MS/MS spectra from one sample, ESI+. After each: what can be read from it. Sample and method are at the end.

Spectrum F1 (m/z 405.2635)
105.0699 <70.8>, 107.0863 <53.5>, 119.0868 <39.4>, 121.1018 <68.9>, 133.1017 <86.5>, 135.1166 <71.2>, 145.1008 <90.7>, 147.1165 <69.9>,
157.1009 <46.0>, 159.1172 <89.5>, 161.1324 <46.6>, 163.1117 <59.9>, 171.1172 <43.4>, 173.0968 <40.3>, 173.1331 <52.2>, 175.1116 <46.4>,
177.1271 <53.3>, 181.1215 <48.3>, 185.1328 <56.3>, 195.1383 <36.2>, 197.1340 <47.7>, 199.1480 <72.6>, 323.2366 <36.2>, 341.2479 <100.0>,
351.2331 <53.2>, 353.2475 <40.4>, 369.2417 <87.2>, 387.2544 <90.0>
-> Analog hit: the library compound | COC(=O)CCC(C)C1CCC2C3C(=O)C(O)C4CC(O)CCC4(C)C3CCC12C | [M+H]+ | delta -16.0313 | -CH4. Ion C24H37O5+, neutral C24H36O5. The formula is firmer than the structure. It comes off at 5.2 min.
Assigned peaks: 387.2544 = C24H35O4+ loss of H2O; 369.2417 = C24H33O3+ loss of 2 H2O; 351.2331 = C24H31O2+ loss of 3 H2O; 341.2479 = C23H33O2+ loss of CH2O2 + H2O; 199.1480 = C15H19+; 195.1383 = C12H19O2+; 185.1328 = C14H17+; 177.1271 = C12H17O+; 175.1116 = C12H15O+; 173.1331 = C13H17+; 173.0968 = C12H13O+; 171.1172 = C13H15+; 163.1117 = C11H15O+; 161.1324 = C12H17+; 159.1172 = C12H15+; 157.1009 = C12H13+; 147.1165 = C11H15+; 145.1008 = C11H13+; 135.1166 = C10H15+; 133.1017 = C10H13+; 121.1018 = C9H13+; 107.0863 = C8H11+; 105.0699 = C8H9+

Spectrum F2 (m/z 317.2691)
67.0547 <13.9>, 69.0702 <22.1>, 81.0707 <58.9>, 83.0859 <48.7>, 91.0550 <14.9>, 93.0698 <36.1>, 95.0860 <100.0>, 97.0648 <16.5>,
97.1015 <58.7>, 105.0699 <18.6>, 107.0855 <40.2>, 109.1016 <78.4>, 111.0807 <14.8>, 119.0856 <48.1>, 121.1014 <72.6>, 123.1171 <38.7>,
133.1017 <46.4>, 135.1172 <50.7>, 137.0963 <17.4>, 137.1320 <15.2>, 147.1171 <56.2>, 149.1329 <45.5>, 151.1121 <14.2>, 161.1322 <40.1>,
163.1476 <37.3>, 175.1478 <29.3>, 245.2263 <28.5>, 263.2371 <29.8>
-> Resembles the [M+H]+ spectrum of 8-hydroxy-8-(3-octyloxiran-2-yl)octanoic acid (CCCCCCCCC1OC1C(O)CCCCCCC(=O)O, m/z 315.2530); the precursor differs by +H2. That gives C18H36O4 ([M+H]+). Treat the relationship as a lead only. It comes off at 5.5 min.
Assigned peaks: 263.2371 = C18H31O+ loss of 3 H2O; 245.2263 = C18H29+ loss of H8O4; 163.1476 = C12H19+; 161.1322 = C12H17+; 151.1121 = C10H15O+; 149.1329 = C11H17+; 147.1171 = C11H15+; 137.1320 = C10H17+; 137.0963 = C9H13O+; 135.1172 = C10H15+; 133.1017 = C10H13+; 123.1171 = C9H15+; 121.1014 = C9H13+; 119.0856 = C9H11+; 111.0807 = C7H11O+; 109.1016 = C8H13+; 107.0855 = C8H11+; 105.0699 = C8H9+; 97.1015 = C7H13+; 97.0648 = C6H9O+; 95.0860 = C7H11+; 93.0698 = C7H9+; 91.0550 = C7H7+; 83.0859 = C6H11+; 81.0707 = C6H9+

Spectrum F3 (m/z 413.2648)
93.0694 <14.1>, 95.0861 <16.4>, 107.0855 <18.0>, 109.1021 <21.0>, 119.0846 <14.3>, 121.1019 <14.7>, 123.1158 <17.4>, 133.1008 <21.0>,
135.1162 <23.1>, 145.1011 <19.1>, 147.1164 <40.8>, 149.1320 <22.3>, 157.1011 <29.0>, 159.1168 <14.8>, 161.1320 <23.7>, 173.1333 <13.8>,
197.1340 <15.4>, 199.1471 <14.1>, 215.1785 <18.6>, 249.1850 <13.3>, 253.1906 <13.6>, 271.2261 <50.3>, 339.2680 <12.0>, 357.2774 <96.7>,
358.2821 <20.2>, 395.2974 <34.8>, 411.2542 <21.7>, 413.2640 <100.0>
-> Ion formula probably C24H38NaO4+. Likely class: Steroids and steroid derivatives. It comes off at 5.6 min.
Assigned peaks: 413.2640 = C24H38NaO4+ precursor; 339.2680 = C24H35O+ loss of H3NaO3; 271.2261 = C16H31O3+; 249.1850 = C16H25O2+; 215.1785 = C16H23+; 199.1471 = C15H19+; 173.1333 = C13H17+; 161.1320 = C12H17+; 159.1168 = C12H15+; 157.1011 = C12H13+; 149.1320 = C11H17+; 147.1164 = C11H15+; 145.1011 = C11H13+; 135.1162 = C10H15+; 133.1008 = C10H13+; 121.1019 = C9H13+; 119.0846 = C9H11+; 109.1021 = C8H13+; 107.0855 = C8H11+; 95.0861 = C7H11+; 93.0694 = C7H9+
Ranked candidates for C24H38O4 [M+Na]+: CC(CCC(=O)O)C1CCC2C3CC(=O)C4CC(O)CCC4(C)C3CCC12C, p=10%; 7alpha-hydroxy-3-oxo-5beta-cholan-24-oate, CC(CCC(=O)O)C1CCC2C3C(O)CC4CC(=O)CCC4(C)C3CCC12C, p=8%; Apocholic acid, CC(CCC(=O)O)C1CCC2=C3CCC4CC(O)CCC4(C)C3CC(O)C21C, p=8%; not listed, p=74%

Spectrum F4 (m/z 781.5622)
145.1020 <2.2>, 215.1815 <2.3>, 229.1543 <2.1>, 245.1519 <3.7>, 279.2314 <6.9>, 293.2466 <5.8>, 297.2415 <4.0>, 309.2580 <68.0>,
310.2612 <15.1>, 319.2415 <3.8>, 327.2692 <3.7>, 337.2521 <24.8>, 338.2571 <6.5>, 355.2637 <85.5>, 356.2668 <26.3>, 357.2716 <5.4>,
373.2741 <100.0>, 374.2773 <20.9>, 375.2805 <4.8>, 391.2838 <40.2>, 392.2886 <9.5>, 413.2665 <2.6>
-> Composition C48H77O8+; not identified further. Likely class: Steroids and steroid derivatives. It comes off at 5.8 min.
Assigned peaks: 391.2838 = C24H39O4+; 373.2741 = C24H37O3+; 355.2637 = C24H35O2+; 337.2521 = C24H33O+; 309.2580 = C23H33+; 293.2466 = C19H33O2+; 279.2314 = C18H31O2+

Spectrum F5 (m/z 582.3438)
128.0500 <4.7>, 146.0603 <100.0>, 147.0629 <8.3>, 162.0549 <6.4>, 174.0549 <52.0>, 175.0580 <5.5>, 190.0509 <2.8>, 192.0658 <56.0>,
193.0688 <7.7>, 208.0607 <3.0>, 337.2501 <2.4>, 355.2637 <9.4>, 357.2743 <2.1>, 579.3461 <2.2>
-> No annotation. It comes off at 5.8 min.

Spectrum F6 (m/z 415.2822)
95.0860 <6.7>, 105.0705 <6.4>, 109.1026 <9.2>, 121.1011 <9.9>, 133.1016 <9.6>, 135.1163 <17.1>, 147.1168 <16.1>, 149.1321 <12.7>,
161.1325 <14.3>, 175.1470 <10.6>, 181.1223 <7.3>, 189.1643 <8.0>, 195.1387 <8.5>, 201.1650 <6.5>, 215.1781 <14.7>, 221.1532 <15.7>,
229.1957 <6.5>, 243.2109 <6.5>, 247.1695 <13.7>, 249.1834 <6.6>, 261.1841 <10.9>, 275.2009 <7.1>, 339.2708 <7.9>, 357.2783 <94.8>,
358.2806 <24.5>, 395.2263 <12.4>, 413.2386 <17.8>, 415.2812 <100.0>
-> Composition C24H40NaO4+; not identified further. Likely class: Steroids and steroid derivatives. It comes off at 6.1 min.
Assigned peaks: 415.2812 = C24H40NaO4+ precursor; 275.2009 = C18H27O2+; 261.1841 = C17H25O2+; 249.1834 = C14H26NaO2+; 247.1695 = C16H23O2+; 243.2109 = C18H27+; 229.1957 = C17H25+; 221.1532 = C14H21O2+; 201.1650 = C15H21+; 195.1387 = C12H19O2+; 189.1643 = C14H21+; 181.1223 = C11H17O2+; 161.1325 = C12H17+; 149.1321 = C11H17+; 147.1168 = C11H15+; 135.1163 = C10H15+; 133.1016 = C10H13+; 121.1011 = C9H13+; 105.0705 = C8H9+; 95.0860 = C7H11+

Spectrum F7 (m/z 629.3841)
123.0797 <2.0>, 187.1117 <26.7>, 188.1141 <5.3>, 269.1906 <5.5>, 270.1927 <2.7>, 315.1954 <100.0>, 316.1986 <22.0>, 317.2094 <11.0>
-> Composition C40H53O6+; not identified further. Likely class: Prenol lipids. It comes off at 6.4 min.
Assigned peaks: 317.2094 = C20H29O3+; 315.1954 = C20H27O3+; 269.1906 = C19H25O+; 187.1117 = C13H15O+

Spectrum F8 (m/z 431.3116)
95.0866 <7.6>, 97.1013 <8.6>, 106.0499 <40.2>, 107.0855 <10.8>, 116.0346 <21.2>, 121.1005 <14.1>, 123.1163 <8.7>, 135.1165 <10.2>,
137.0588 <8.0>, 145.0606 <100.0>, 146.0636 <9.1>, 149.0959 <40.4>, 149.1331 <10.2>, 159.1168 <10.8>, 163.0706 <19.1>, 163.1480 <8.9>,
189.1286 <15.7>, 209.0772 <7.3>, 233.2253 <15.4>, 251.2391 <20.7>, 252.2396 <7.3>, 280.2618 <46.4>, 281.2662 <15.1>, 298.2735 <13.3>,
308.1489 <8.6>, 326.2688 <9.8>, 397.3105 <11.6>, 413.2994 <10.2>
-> Likely formula C22H42N2O6 ([M+H]+, ion C22H43N2O6+). Likely class: Carboxylic acids and derivatives. It comes off at 6.6 min.
Assigned peaks: 413.2994 = C22H41N2O5+ loss of H2O; 326.2688 = C19H36NO3+; 298.2735 = C18H36NO2+; 233.2253 = C17H29+; 209.0772 = C6H13N2O6+; 163.1480 = C12H19+; 163.0706 = C5H11N2O4+; 159.1168 = C12H15+; 149.1331 = C11H17+; 149.0959 = C10H13O+; 145.0606 = C5H9N2O3+; 137.0588 = C8H9O2+; 135.1165 = C10H15+; 123.1163 = C9H15+; 121.1005 = C9H13+; 116.0346 = C4H6NO3+; 107.0855 = C8H11+; 106.0499 = C3H8NO3+; 97.1013 = C7H13+
Ranked candidates for C22H42N2O6 [M+H]+: N-3-hydroxy-13-methyl-hexadecanoyl glycyl-serine, CC(C)CCCCCCCCCCCC(O)CC(=O)NCC(=O)NC(CO)C(=O)O, p=30%; CCCC(C)CCCCCCCCCC(O)CC(=O)NCC(=O)NC(CO)C(=O)O, p=4%; not listed, p=66%

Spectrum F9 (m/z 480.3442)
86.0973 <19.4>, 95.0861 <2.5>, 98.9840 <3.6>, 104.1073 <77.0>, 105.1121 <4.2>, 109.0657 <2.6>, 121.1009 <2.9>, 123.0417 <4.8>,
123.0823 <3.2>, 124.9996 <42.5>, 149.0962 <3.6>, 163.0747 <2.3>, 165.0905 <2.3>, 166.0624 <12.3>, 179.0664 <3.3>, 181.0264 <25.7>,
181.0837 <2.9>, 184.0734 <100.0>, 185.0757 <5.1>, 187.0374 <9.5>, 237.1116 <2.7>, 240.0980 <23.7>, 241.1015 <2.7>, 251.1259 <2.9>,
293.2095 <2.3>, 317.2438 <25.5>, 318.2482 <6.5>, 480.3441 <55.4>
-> Likely formula C24H50NO6P ([M+H]+, ion C24H51NO6P+). Likely class: Glycerophospholipids. It comes off at 6.9 min.
Assigned peaks: 480.3441 = C24H51NO6P+ precursor; 187.0374 = C4H12O6P+; 184.0734 = C5H15NO4P+; 181.0264 = C5H10O5P+; 166.0624 = C5H13NO3P+; 124.9996 = C2H6O4P+; 104.1073 = C5H14NO+; 86.0973 = C5H12N+

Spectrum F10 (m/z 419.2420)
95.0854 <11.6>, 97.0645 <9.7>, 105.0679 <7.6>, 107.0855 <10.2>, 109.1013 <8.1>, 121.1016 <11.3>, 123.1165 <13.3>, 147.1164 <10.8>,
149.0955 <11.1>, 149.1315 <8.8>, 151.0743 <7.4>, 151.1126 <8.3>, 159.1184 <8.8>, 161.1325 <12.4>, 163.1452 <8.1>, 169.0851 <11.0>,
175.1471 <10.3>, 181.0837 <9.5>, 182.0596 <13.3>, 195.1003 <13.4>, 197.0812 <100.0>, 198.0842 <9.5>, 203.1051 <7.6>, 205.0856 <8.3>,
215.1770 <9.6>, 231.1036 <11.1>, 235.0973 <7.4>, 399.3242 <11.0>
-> Composition C24H35O6+; not identified further. Likely class: Prenol lipids. It comes off at 6.9 min.
Assigned peaks: 235.0973 = C13H15O4+; 205.0856 = C12H13O3+; 197.0812 = C10H13O4+; 169.0851 = C9H13O3+; 161.1325 = C12H17+; 151.1126 = C10H15O+; 149.0955 = C10H13O+; 147.1164 = C11H15+; 123.1165 = C9H15+; 121.1016 = C9H13+; 109.1013 = C8H13+; 107.0855 = C8H11+; 97.0645 = C6H9O+; 95.0854 = C7H11+

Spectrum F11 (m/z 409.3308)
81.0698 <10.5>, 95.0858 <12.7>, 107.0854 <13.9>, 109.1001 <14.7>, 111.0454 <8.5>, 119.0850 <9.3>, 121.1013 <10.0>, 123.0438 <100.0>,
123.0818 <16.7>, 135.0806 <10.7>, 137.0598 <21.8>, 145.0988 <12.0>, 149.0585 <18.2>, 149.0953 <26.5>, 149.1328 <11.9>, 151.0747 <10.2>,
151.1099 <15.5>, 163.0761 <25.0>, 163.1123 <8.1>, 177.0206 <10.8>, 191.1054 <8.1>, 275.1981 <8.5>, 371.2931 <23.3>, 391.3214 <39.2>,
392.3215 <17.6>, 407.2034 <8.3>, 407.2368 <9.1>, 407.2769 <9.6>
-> Composition C25H45O4+; not identified further. It comes off at 7.0 min.
Assigned peaks: 391.3214 = C25H43O3+ loss of H2O; 163.1123 = C11H15O+; 163.0761 = C10H11O2+; 151.0747 = C9H11O2+; 149.1328 = C11H17+; 149.0953 = C10H13O+; 137.0598 = C8H9O2+; 135.0806 = C9H11O+; 123.0438 = C7H7O2+; 121.1013 = C9H13+; 119.0850 = C9H11+; 107.0854 = C8H11+; 95.0858 = C7H11+; 81.0698 = C6H9+

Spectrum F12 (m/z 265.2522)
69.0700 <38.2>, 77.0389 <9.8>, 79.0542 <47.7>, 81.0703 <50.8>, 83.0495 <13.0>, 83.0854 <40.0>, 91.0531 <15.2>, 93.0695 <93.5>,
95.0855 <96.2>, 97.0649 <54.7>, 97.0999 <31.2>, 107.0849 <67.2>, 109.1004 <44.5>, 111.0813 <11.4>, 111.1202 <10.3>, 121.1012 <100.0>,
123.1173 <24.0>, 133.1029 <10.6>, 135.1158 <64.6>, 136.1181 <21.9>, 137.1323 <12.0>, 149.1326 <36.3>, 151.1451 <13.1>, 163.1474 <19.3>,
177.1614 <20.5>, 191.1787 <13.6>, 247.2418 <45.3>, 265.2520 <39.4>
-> Composition C18H33O+; not identified further. It comes off at 7.2 min.
Assigned peaks: 265.2520 = C18H33O+ precursor; 247.2418 = C18H31+ loss of H2O; 191.1787 = C14H23+ loss of C4H10O; 163.1474 = C12H19+; 149.1326 = C11H17+; 137.1323 = C10H17+; 123.1173 = C9H15+; 121.1012 = C9H13+; 111.0813 = C7H11O+; 109.1004 = C8H13+; 107.0849 = C8H11+; 97.0649 = C6H9O+; 95.0855 = C7H11+; 93.0695 = C7H9+; 83.0854 = C6H11+; 83.0495 = C5H7O+; 81.0703 = C6H9+; 79.0542 = C6H7+; 77.0389 = C6H5+; 69.0700 = C5H9+

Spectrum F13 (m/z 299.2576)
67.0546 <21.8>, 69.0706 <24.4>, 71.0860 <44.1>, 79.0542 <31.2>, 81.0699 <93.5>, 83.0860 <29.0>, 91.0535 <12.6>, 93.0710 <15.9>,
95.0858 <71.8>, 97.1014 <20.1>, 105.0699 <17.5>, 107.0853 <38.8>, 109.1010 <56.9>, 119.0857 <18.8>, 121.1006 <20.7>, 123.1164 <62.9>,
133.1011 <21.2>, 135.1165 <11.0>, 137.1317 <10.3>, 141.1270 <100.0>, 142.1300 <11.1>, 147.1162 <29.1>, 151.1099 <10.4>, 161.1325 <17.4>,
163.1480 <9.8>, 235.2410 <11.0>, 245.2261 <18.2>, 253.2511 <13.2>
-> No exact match. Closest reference: Neodihydroprotolichesterinic acid, CC1C(=O)OC(CCCCCCCCCC(C)(C)C)C1C(=O)O ([M+H]+ 327.2530), shifted by -27.9949 (-CO). That gives C18H34O3 ([M+H]+). The link is tentative. It comes off at 7.3 min.
Assigned peaks: 245.2261 = C18H29+ loss of 3 H2O; 235.2410 = C17H31+ loss of CH2O2 + H2O; 163.1480 = C12H19+; 161.1325 = C12H17+; 147.1162 = C11H15+; 137.1317 = C10H17+; 135.1165 = C10H15+; 133.1011 = C10H13+; 123.1164 = C9H15+; 121.1006 = C9H13+; 119.0857 = C9H11+; 109.1010 = C8H13+; 107.0853 = C8H11+; 105.0699 = C8H9+; 97.1014 = C7H13+; 95.0858 = C7H11+; 91.0535 = C7H7+; 83.0860 = C6H11+; 81.0699 = C6H9+; 79.0542 = C6H7+; 71.0860 = C5H11+; 69.0706 = C5H9+; 67.0546 = C5H7+

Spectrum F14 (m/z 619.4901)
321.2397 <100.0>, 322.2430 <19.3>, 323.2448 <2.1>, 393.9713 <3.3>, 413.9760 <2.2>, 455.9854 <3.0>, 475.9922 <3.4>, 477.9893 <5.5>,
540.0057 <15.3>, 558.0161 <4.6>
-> Composition C36H68NaO6+; not identified further. It comes off at 7.4 min.
Assigned peaks: 321.2397 = C18H34NaO3+

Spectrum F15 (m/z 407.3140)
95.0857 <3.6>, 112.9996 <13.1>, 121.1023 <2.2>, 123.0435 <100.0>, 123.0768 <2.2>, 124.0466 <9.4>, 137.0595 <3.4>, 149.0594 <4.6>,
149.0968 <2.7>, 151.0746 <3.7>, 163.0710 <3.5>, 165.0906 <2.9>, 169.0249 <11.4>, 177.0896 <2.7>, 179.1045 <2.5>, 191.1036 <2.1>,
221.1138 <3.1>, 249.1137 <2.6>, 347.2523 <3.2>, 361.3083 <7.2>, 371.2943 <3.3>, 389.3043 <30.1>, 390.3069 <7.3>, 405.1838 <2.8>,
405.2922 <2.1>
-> Likely formula C25H42O4 ([M+H]+, ion C25H43O4+). It comes off at 7.7 min.
Assigned peaks: 389.3043 = C25H41O3+ loss of H2O; 361.3083 = C24H41O2+ loss of CH2O2; 149.0594 = C9H9O2+; 123.0435 = C7H7O2+
Ranked candidates for C25H42O4 [M+H]+: O=C(O)CCCCCCCCCCCCCCCCCCc1cc(O)cc(O)c1 (in silico), p=11%; not listed, p=89%

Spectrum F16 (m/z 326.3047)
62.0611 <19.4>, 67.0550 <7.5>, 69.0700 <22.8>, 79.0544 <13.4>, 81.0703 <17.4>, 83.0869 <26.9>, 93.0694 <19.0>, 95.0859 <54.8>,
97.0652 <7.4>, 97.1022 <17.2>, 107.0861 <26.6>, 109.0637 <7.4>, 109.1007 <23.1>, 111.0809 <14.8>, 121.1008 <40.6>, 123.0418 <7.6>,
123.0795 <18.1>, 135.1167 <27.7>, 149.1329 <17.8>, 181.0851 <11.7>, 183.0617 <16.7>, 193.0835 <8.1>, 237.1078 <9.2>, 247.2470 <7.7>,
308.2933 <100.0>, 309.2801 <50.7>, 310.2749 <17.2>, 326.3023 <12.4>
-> Lipid NAE 18:1 (C20H39NO2, [M+H]+); chains and positions are not fixed. It comes off at 7.7 min.
Assigned peaks: 326.3023 = C20H40NO2+ precursor; 310.2749 = C19H36NO2+ loss of CH4; 309.2801 = C20H37O2+ loss of NH3; 308.2933 = C20H38NO+ loss of H2O; 149.1329 = C11H17+; 135.1167 = C10H15+; 123.0795 = C8H11O+; 121.1008 = C9H13+; 111.0809 = C7H11O+; 109.1007 = C8H13+; 107.0861 = C8H11+; 97.1022 = C7H13+; 97.0652 = C6H9O+; 95.0859 = C7H11+; 93.0694 = C7H9+; 81.0703 = C6H9+; 79.0544 = C6H7+; 69.0700 = C5H9+; 67.0550 = C5H7+

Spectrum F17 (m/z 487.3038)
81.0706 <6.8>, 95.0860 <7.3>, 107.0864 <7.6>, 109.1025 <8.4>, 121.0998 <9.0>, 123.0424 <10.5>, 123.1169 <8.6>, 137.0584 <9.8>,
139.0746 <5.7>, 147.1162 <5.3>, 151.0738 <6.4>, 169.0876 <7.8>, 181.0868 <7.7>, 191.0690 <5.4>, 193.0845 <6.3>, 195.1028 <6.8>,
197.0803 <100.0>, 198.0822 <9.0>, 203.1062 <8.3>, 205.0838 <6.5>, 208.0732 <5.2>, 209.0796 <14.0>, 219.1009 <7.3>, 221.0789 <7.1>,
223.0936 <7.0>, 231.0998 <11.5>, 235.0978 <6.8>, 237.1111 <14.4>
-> Composition C29H43O6+; not identified further. Likely class: Prenol lipids. It comes off at 7.9 min.
Assigned peaks: 237.1111 = C13H17O4+; 235.0978 = C13H15O4+; 219.1009 = C13H15O3+; 203.1062 = C13H15O2+; 197.0803 = C10H13O4+; 181.0868 = C10H13O3+; 147.1162 = C11H15+; 139.0746 = C8H11O2+; 123.1169 = C9H15+; 107.0864 = C8H11+; 95.0860 = C7H11+; 81.0706 = C6H9+

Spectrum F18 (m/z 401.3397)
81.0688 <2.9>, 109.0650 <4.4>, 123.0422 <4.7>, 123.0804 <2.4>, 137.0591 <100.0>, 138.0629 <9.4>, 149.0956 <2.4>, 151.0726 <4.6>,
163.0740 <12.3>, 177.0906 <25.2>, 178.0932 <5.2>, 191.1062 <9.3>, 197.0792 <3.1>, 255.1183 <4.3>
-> Composition C27H45O2+; not identified further. Likely class: Prenol lipids. It comes off at 8.3 min.
Assigned peaks: 191.1062 = C12H15O2+; 177.0906 = C11H13O2+; 137.0591 = C8H9O2+; 109.0650 = C7H9O+
Ranked candidates for C27H44O2 [M+H]+: CC(=CCCC1(C)CCc2cc(O)cc(C)c2O1)CCCC(C)CCCC(C)C, p=30%; not listed, p=70%

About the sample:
Organism or sample type: Mus musculus
Acquired on: maXis
Preparation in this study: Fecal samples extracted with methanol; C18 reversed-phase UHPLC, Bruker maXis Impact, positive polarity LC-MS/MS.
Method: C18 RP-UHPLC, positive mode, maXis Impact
Material: feces
Extract: methanol
Dataset: SEED Mouse Fecal
